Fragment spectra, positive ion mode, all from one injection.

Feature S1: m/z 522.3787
1. 132.099;22
2. 159.117;8 <C12H15+>
3. 199.146;8
4. 209.133;8 <C16H17+>
5. 214.138;8
6. 319.248;9 <C17H35O5+>
7. 337.251;31
8. 338.254;10
9. 468.347;100 <C30H46NO3+ (3 H2O lost)>
10. 469.345;22
11. 486.358;50 <C30H48NO4+ (2 H2O lost)>
12. 487.363;14
13. 504.370;32 <C30H50NO5+ (H2O lost)>
14. 522.378;11 <precursor>
The ion is C30H52NO6+. (p = 1.00). Eluted at 5.8 min.

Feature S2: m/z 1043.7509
1. 185.134;9
2. 199.149;10 <C15H19+>
3. 209.133;7 <C16H17+>
4. 214.169;10
5. 319.239;13
6. 337.254;27 <C24H33O+>
7. 468.346;100 <C30H46NO3+>
8. 469.353;27
9. 486.358;35 <C30H48NO4+>
10. 487.364;13
11. 504.368;16 <C30H50NO5+>
12. 505.376;10
13. 522.375;41
14. 523.381;19
The ion is C60H103N2O12+. Class: Steroids and steroid derivatives. (p = 0.99). Eluted at 5.8 min.
Chance of each structure for C30H51NO6 [2M+H]+: Ile-CA, CCC(C)C(NC(=O)CCC(C)C1CCC2C3C(O)CC4CC(O)CCC4(C)C3CC(O)C12C)C(=O)O, p=25% | Leucocholic acid, CC(C)CC(NC(=O)CCC(C)C1CCC2C3C(O)CC4CC(O)CCC4(C)C3CC(O)C12C)C(=O)O, p=8% | CC(C)CC(NC(=O)CCC(C)C1CCC2C3C(O)C(O)C4CC(O)CCC4(C)C3CCC12C)C(=O)O (in silico), p=4% | none of these, p=63%

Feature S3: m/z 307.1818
1. 85.066;2
2. 147.056;7 <C8H7N2O+>
3. 148.064;2
4. 149.943;2
5. 161.132;41 <C12H17+>
6. 218.093;3
7. 226.874;2
8. 263.004;2
9. 263.139;3
10. 278.946;2
11. 287.880;3
12. 290.894;2
13. 303.877;3
14. 307.182;100 <precursor>
The ion is C20H23N2O+. (p = 0.93). Eluted at 8.3 min.

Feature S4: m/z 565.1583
1. 283.057;41 <C16H11O5+>
2. 284.070;15
3. 297.077;19 <C17H13O5+>
4. 313.069;100 <C17H13O6+>
5. 314.070;31
6. 320.071;14
7. 337.064;18
8. 415.106;40 <C14H23O14+>
9. 433.114;56 <C21H21O10+>
10. 434.118;24
11. 455.043;17 <C18H15O14+>
12. 498.608;32
13. 527.121;15
14. 565.153;66 <precursor>
Likely formula C26H28O14 ([M+H]+, ion C26H29O14+). (p = 0.97). Eluted at 2.3 min.

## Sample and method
Species: Citrus sinensis
Instrument: maXis 4G
Material: leaf
Extract: ethanol
Strain: Valencia orange
Dataset: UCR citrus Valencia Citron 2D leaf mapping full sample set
